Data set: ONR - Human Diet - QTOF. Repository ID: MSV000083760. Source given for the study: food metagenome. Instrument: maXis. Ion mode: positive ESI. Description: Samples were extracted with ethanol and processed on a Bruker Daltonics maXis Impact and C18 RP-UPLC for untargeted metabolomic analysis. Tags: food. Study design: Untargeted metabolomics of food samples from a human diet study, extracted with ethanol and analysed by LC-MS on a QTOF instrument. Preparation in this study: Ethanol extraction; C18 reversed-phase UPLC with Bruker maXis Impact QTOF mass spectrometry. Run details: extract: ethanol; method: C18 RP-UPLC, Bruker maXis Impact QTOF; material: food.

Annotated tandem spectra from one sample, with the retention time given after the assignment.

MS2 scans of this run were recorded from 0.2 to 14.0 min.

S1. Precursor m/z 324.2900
> 67.055	34% "C5H7+"
> 79.054	32% "C6H7+"
> 81.070	78% "C6H9+"
> 83.086	21% "C6H11+"
> 91.054	33% "C7H7+"
> 93.070	34% "C7H9+"
> 95.086	100% "C7H11+"
> 109.101	66% "C8H13+"
> 119.089	22%
> 121.101	27% "C9H13+"
> 133.100	18%
> 161.133	25% "C12H17+ (C8H21NO2 lost)"
> 306.278	74% "C20H36NO+ (H2O lost)"
> 307.267	28%
Which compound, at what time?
Ion formula C20H38NO2+; adduct and structure open. tR 466 s.

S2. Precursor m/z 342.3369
> 239.133	5%
> 257.142	11%
> 275.151	10%
> 283.263	100% "C18H35O2+ (C3H9N lost)"
> 284.265	23%
Annotation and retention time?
Ion formula C21H44NO2+; adduct and structure open. Class: Organonitrogen compounds. tR 474 s.

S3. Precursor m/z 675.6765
> 97.102	5% "C7H13+"
> 109.101	4%
> 128.108	4% "C7H14NO+"
> 135.117	4%
> 149.133	5% "C11H17+"
> 156.138	3%
> 198.185	4%
> 303.305	17% "C22H39+"
> 304.308	4%
> 321.315	26% "C22H41O+"
> 322.319	6%
> 338.342	100% "C22H44NO+"
> 339.345	26%
> 340.349	4%
What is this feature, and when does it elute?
Ion formula C44H87N2O2+; adduct and structure open. Class: Fatty Acyls. tR 586 s.

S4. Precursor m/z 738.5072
> 95.085	3%
> 109.101	2%
> 121.101	3%
> 135.117	2%
> 161.132	2%
> 261.222	3%
> 263.238	4%
> 304.263	6% "C20H34NO+"
> 306.279	5% "C20H36NO+"
> 335.258	3%
> 337.274	4%
> 597.487	100% "C39H65O4+ (C2H8NO4P lost)"
> 598.490	45%
> 599.495	10%
Which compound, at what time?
Level 3: PE 36:5 | C41H72NO8P | [M+H]+. tR 603 s.

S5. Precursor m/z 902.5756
> 188.092	7% "C8H14NO4+"
> 220.037	7% "C7H11NO5P+"
> 250.048	2%
> 263.238	5% "C18H31O+"
> 268.059	3%
> 286.069	4% "C8H17NO8P+"
> 304.080	4%
> 599.504	100% "C39H67O4+"
> 600.507	41%
> 601.510	10%
> 818.533	6% "C46H77NO9P+ (CH8O4 lost)"
> 819.537	3%
> 866.558	2%
> 902.575	3% "precursor"
What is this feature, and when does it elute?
Ion formula C47H85NO13P+; adduct and structure open. Class: Glycerophospholipids. tR 609 s.

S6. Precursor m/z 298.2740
> 79.057	13%
> 81.072	32%
> 88.076	17% "C4H10NO+"
> 91.054	14% "C7H7+"
> 95.085	39% "C7H11+"
> 102.093	25%
> 106.087	29% "C4H12NO2+ (C14H24 lost)"
> 250.254	46% "C17H32N+ (CH4O2 lost)"
> 258.280	11%
> 260.236	12%
> 262.254	26% "C18H32N+ (2 H2O lost)"
> 280.263	100% "C18H34NO+ (H2O lost)"
> 281.266	10%
> 284.296	60%
Identity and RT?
Ion formula C18H36NO2+; adduct and structure open. tR 391 s.

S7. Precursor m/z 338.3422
> 83.086	94% "C6H11+"
> 93.070	55% "C7H9+"
> 95.086	71% "C7H11+"
> 97.065	54% "C6H9O+"
> 97.101	100% "C7H13+"
> 100.076	66% "C5H10NO+"
> 107.086	59% "C8H11+"
> 109.102	49% "C8H13+"
> 111.081	48% "C7H11O+"
> 114.092	68% "C6H12NO+"
> 121.101	71% "C9H13+"
> 135.117	98% "C10H15+"
> 149.133	71% "C11H17+ (C11H27NO lost)"
> 338.342	74% "precursor"
Identity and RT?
Ion formula C22H44NO+; adduct and structure open. Class: Fatty Acyls. tR 586 s.

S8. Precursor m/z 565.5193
> 95.086	21% "C7H11+"
> 97.101	17% "C7H13+"
> 109.101	17% "C8H13+"
> 121.102	21% "C9H13+"
> 135.117	39% "C10H15+"
> 149.132	33% "C11H17+"
> 153.129	17%
> 163.148	19% "C12H19+"
> 167.142	15% "C11H19O+"
> 170.153	25%
> 247.242	48% "C18H31+"
> 265.253	100% "C18H33O+"
> 266.256	20%
> 529.499	17% "C36H65O2+ (2 H2O lost)"
What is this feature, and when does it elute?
Ion formula C36H69O4+; adduct and structure open. Class: Fatty Acyls. tR 545 s.

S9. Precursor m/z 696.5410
> 121.100	4%
> 245.228	6%
> 250.254	7% "C17H32N+"
> 262.253	100% "C18H32N+"
> 263.257	19%
> 272.258	7% "C16H34NO2+"
> 280.262	7%
> 504.476	4% "C33H62NO2+ (C7H12O6 lost)"
> 516.476	18%
> 517.479	6%
> 518.493	7% "C34H64NO2+ (C6H10O6 lost)"
> 534.489	5% "C34H64NO3+ (C6H10O5 lost)"
> 693.540	5%
> 696.540	7% "precursor"
Annotation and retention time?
Likely formula C40H73NO8 ([M+H]+, ion C40H74NO8+). Class: Sphingolipids. tR 597 s.

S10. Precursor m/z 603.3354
> 185.039	11%
> 186.044	4%
> 203.055	14% "C8H11O6+"
> 340.292	6%
> 423.270	9%
> 441.282	78% "C22H42NaO7+ (C6H10O5 lost)"
> 442.285	19%
> 443.289	7%
> 544.332	5%
> 603.335	100% "precursor"
Annotation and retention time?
Likely formula C28H52O12 ([M+Na]+, ion C28H52NaO12+). tR 431 s.

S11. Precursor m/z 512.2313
> 130.050	100% "C5H8NO3+"
> 131.083	9%
> 137.096	11% "C9H13O+"
> 165.090	21% "C10H13O2+"
> 239.181	8%
> 249.164	21% "C19H21+"
> 267.174	22% "C19H23O+"
> 283.166	11%
> 295.171	25%
> 313.180	25% "C20H25O3+ (C5H13NO5S lost)"
> 416.198	11%
> 434.199	29% "C23H32NO5S+ (C2H6O3 lost)"
> 435.206	10% "C20H35O8S+ (C5H3N lost)"
> 476.211	18% "C25H34NO6S+ (2 H2O lost)"
Which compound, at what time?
Ion formula C25H38NO8S+; adduct and structure open. tR 291 s.

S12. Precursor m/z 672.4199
> 86.097	7% "C5H12N+"
> 95.087	7%
> 146.983	21% "C2H5NaO4P+"
> 184.073	96%
> 185.077	7%
> 306.281	9%
> 357.106	7% "C14H23NaO7P+"
> 467.374	10% "C28H51O5+"
> 489.356	100%
> 490.360	38%
> 613.345	66% "C30H55NaO9P+ (C3H9N lost)"
> 614.350	19%
> 669.408	5%
> 672.422	35% "precursor"
Which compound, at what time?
Ion formula C33H64NNaO9P+; adduct and structure open. Class: Glycerophospholipids. tR 484 s.

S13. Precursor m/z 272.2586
> 86.060	5% "C4H8NO+ (C12H26O lost)"
> 88.075	3%
> 100.076	23% "C5H10NO+ (C11H24O lost)"
> 102.091	2%
> 106.086	5% "C4H12NO2+ (C12H22 lost)"
> 118.088	3%
> 212.235	4%
> 230.248	3%
> 254.248	100% "C16H32NO+ (H2O lost)"
> 255.250	14%
> 256.267	6%
> 272.259	21% "precursor"
What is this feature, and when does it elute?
Likely formula C16H33NO2 ([M+H]+, ion C16H34NO2+). tR 360 s.
Structure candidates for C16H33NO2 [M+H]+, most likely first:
CCCCCCCCCCCCN1CCOC(O)C1 (in silico) 0.11
none of these 0.89

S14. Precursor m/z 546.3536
> 86.098	5%
> 89.058	4%
> 104.107	24% "C5H14NO+"
> 146.983	13% "C2H5NaO4P+"
> 164.932	4%
> 184.074	100%
> 220.957	4%
> 339.286	4%
> 341.303	22%
> 487.278	90% "C23H45NaO7P+ (C3H9N lost)"
> 488.284	22%
> 489.294	4%
> 503.214	4%
> 546.349	12% "precursor"
Which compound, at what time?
Ion formula C26H54NNaO7P+; adduct and structure open. Class: Glycerophospholipids. tR 462 s.

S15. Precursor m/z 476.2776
> 91.054	10% "C7H7+"
> 98.984	10% "H4O4P+"
> 104.107	10% "C5H14NO+"
> 121.102	11% "C9H13+"
> 135.117	6% "C10H15+"
> 145.103	5%
> 149.136	6%
> 161.132	7% "C12H17+"
> 176.991	6%
> 184.074	25% "C5H15NO4P+"
> 195.003	25%
> 304.268	20%
> 335.258	100% "C21H35O3+ (C2H8NO4P lost)"
> 336.261	33%
Which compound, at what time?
Ion formula C23H43NO7P+; adduct and structure open. Class: Glycerophospholipids. tR 393 s.

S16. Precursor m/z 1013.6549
> 86.097	1%
> 104.107	27% "C5H14NO+"
> 105.111	2%
> 459.249	35%
> 460.252	8%
> 461.256	1%
> 496.339	2%
> 510.355	2%
> 515.314	1%
> 518.322	100% "C24H50NNaO7P+"
> 519.325	25%
> 520.330	5%
> 1011.145	2%
> 1013.654	19%
What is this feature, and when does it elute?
Ion formula C48H100N2NaO14P2+; adduct and structure open. Class: Glycerophospholipids. tR 425 s.

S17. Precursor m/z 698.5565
> 245.225	2%
> 250.254	7%
> 256.264	4%
> 262.253	100% "C18H32N+"
> 263.256	20%
> 264.261	3%
> 280.263	12% "C18H34NO+"
> 500.483	6% "C34H62NO+ (C6H14O7 lost)"
> 502.493	2%
> 518.492	13% "C34H64NO2+ (C6H12O6 lost)"
> 519.500	5%
> 559.471	3%
> 597.491	3%
> 680.548	6% "C40H74NO7+ (H2O lost)"
Which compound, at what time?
Likely formula C40H75NO8 ([M+H]+, ion C40H76NO8+). Class: Sphingolipids. tR 610 s.

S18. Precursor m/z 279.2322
> 67.055	44% "C5H7+"
> 79.055	10% "C6H7+"
> 81.070	74% "C6H9+ (C12H22O2 lost)"
> 95.086	100% "C7H11+ (C11H20O2 lost)"
> 96.090	10%
> 97.065	8% "C6H9O+ (C12H22O lost)"
> 109.101	54% "C8H13+ (C10H18O2 lost)"
> 121.100	11%
> 123.119	21%
> 131.087	8%
> 135.117	13% "C10H15+ (C8H16O2 lost)"
> 137.132	10% "C10H17+ (C8H14O2 lost)"
> 147.117	8% "C11H15+ (C7H16O2 lost)"
> 209.155	7%
Identity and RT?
Ion formula C18H31O2+; adduct and structure open. Class: Fatty Acyls. tR 496 s.

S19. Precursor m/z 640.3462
> 122.060	9% "C7H8NO+"
> 152.071	12% "C8H10NO2+"
> 170.081	12% "C8H12NO3+"
> 188.091	43% "C8H14NO4+"
> 206.102	10% "C8H16NO5+"
> 220.037	9% "C7H11NO5P+"
> 286.991	33%
> 337.274	100% "C21H37O3+"
> 338.279	19%
> 461.203	52%
> 462.208	13%
> 538.293	18% "C28H45NO7P+ (CH10O5 lost)"
> 556.304	33% "C28H47NO8P+ (CH8O4 lost)"
> 557.307	13%
What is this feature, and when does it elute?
Likely formula C29H54NO12P ([M+H]+, ion C29H55NO12P+). Class: Glycerophospholipids. tR 402 s.
Structure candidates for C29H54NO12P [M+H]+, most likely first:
CCCCCC=CCC=CCCCCCCCC(=O)OCC(O)COP(=O)(O)OCCNCC1(O)OCC(O)C(O)C1O 0.44
CCCCCC=CCC=CCCCCCCCC(=O)OC(CO)COP(=O)(O)OCCNCC1(O)OCC(O)C(O)C1O 0.27
Hexosyl LPE 18:2, CCCCCC=CCC=CCCCCCCCC(=O)OC(CO)COP(=O)(O)OCCNC1OC(CO)C(O)C(O)C1O 0.06
none of these 0.23

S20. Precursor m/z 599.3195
> 98.984	4%
> 121.102	2%
> 135.117	2%
> 149.133	2%
> 155.010	15% "C3H8O5P+"
> 173.021	4%
> 247.241	2%
> 261.037	3%
> 265.254	5% "C18H33O+"
> 317.062	2%
> 335.072	2%
> 339.289	100% "C21H39O3+"
> 340.293	25%
> 341.296	4%
Annotation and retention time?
Likely formula C27H51O12P ([M+H]+, ion C27H52O12P+). Class: Glycerophospholipids. tR 423 s.

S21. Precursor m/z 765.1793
> 147.044	4% "C9H7O2+"
> 181.049	5% "C9H9O4+"
> 231.064	4% "C13H11O4+"
> 273.075	6% "C15H13O5+"
> 295.057	11% "C15H12NaO5+"
> 391.080	5%
> 413.064	6% "C22H14NaO7+"
> 433.090	15% "C22H18NaO8+"
> 434.094	5%
> 493.111	25%
> 494.115	7%
> 567.127	10%
> 568.130	4%
> 765.179	100% "precursor"
Annotation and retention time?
Likely formula C39H34O15 ([M+Na]+, ion C39H34NaO15+). tR 266 s.
Structure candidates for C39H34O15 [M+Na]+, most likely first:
COc1cc(C(=O)OC2Cc3c(O)cc(O)c(C4c5c(O)cc(O)cc5OC(c5ccc(O)cc5)C4O)c3OC2c2ccc(O)c(O)c2)cc(O)c1OC 0.08
COc1cc(C(=O)OC2Cc3c(O)cc(O)c(C4c5ccc(O)cc5OC(c5ccc(O)c(O)c5)C4O)c3OC2c2ccc(O)c(O)c2)cc(OC)c1O (in silico) 0.06
COc1cc(C(=O)OC2Cc3c(O)cc(O)c(C4CC(c5ccc(O)c(O)c5)Oc5cc(O)cc(O)c54)c3OC2c2ccc(O)c(O)c2)cc(O)c1OC 0.05
none of these 0.81

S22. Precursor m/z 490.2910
> 86.097	6% "C5H12N+"
> 104.108	27% "C5H14NO+"
> 105.111	2%
> 146.982	25% "C2H5NaO4P+"
> 164.989	1%
> 285.243	28% "C17H33O3+"
> 286.244	4%
> 359.225	1%
> 387.192	2%
> 431.217	100% "C19H37NaO7P+ (C3H9N lost)"
> 432.220	24%
> 433.221	4%
> 450.298	3%
> 490.292	9% "precursor"
Identity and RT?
[M+Na]+ of C22H46NO7P. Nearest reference: LPC 14:0; the fit is partial. Branching and the place of the chain on the backbone are not determined. Belongs to lysophosphatidylcholine. tR 389 s.

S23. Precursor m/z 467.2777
> 83.087	4%
> 85.103	4%
> 95.086	5% "C7H11+"
> 97.099	4%
> 98.984	25% "H4O4P+"
> 109.101	4%
> 123.117	4%
> 136.999	5% "C3H6O4P+"
> 155.010	100% "C3H8O5P+"
> 239.236	8%
> 313.273	84% "C19H37O3+ (C3H7O5P lost)"
> 314.275	17%
> 315.279	3%
> 449.272	6%
Annotation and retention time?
Ion formula C22H44O8P+; adduct and structure open. Class: Glycerophospholipids. tR 432 s.

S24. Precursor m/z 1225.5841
> 143.107	5%
> 147.065	12% "C6H11O4+"
> 271.207	27%
> 272.206	6%
> 273.097	5% "C12H17O7+"
> 309.114	10%
> 325.113	6% "C12H21O10+"
> 395.292	5%
> 413.306	48% "C27H41O3+"
> 414.309	27%
> 431.315	100% "C27H43O4+"
> 432.318	34%
> 433.324	8%
> 575.359	6%
Identity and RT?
Level 3: C57H92O28 | [M+H]+ | CC1OC(OC2C(CO)OC(OC3CCC4(C)C(=CCC5C4CCC4(C)C5CC5OC6(CCC(C)(COC7OC(CO)C(O)C(O)C7O)O6)C(C)C54)C3)C(OC3OC(CO)C(O)C(OC4OC(CO)C(O)C(O)C4O)C3O)C2O)C(O)C(O)C1O or isomer. Compound class: Lipids and lipid-like molecules > Steroids and steroid derivatives. tR 301 s.

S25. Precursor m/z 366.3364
> 81.070	5% "C6H9+"
> 93.074	4%
> 95.085	6% "C7H11+"
> 99.043	5% "C5H7O2+"
> 109.101	6% "C8H13+"
> 123.117	4%
> 163.144	4%
> 275.152	4%
> 307.262	100% "C20H35O2+ (C3H9N lost)"
> 308.267	18%
> 366.337	11% "precursor"
Which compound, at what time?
Likely formula C23H44NO2 ([M]+, ion C23H44NO2+). tR 453 s.

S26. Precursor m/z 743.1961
> 107.049	35% "C7H7O+"
> 123.044	62% "C7H7O2+"
> 147.044	66% "C9H7O2+"
> 151.039	23% "C8H7O3+"
> 167.034	25% "C8H7O4+"
> 181.050	69% "C9H9O4+"
> 231.065	74% "C13H11O4+"
> 243.065	27% "C14H11O4+"
> 255.065	39% "C15H11O4+"
> 273.076	71% "C15H13O5+"
> 275.055	67% "C14H11O6+"
> 285.076	57% "C16H13O5+"
> 287.055	100% "C15H11O6+"
> 393.097	55% "C22H17O7+"
Which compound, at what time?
Likely formula C39H34O15 ([M+H]+, ion C39H35O15+). Class: Flavonoids. tR 265 s.

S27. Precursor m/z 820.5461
> 86.096	4% "C5H12N+"
> 104.107	4% "C5H14NO+"
> 146.982	5% "C2H5NaO4P+"
> 184.073	100%
> 185.076	9%
> 186.077	4%
> 633.580	21%
> 634.587	12%
> 635.588	4%
> 637.480	27%
> 638.475	12%
> 761.475	22% "C41H71NaO9P+ (C3H9N lost)"
> 762.480	6%
> 820.545	21% "precursor"
What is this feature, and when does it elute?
Ion formula C44H80NNaO9P+; adduct and structure open. Class: Glycerophospholipids. tR 556 s.

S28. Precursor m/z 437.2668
> 93.070	8% "C7H9+"
> 95.086	10% "C7H11+"
> 97.100	7% "C7H13+"
> 98.984	40% "H4O4P+"
> 109.101	8% "C8H13+"
> 121.101	10% "C9H13+"
> 135.117	12% "C10H15+"
> 149.133	11% "C11H17+"
> 155.010	73% "C3H8O5P+"
> 173.019	10%
> 247.241	16% "C18H31+ (C3H11O7P lost)"
> 265.253	18% "C18H33O+ (C3H9O6P lost)"
> 339.289	100% "C21H39O3+ (H3PO4 lost)"
> 340.292	29%
What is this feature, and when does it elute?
[M+H]+ of LPA 18:1, C21H41O7P; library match, given at the level the spectrum supports. Class: lysophosphatidic acid. tR 462 s.

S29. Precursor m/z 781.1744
> 147.044	8% "C9H7O2+"
> 163.039	6% "C9H7O3+"
> 181.049	2% "C9H9O4+"
> 295.060	2% "C17H11O5+"
> 311.053	9% "C15H12NaO6+"
> 391.079	2% "C20H16NaO7+"
> 413.063	4% "C22H14NaO7+"
> 449.085	13%
> 450.087	2%
> 493.111	19%
> 494.116	5%
> 583.121	9% "C30H24NaO11+ (C9H10O5 lost)"
> 584.126	3%
> 781.174	100% "precursor"
Annotation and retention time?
Likely formula C39H34O16 ([M+Na]+, ion C39H34NaO16+). Class: Flavonoids. tR 257 s.
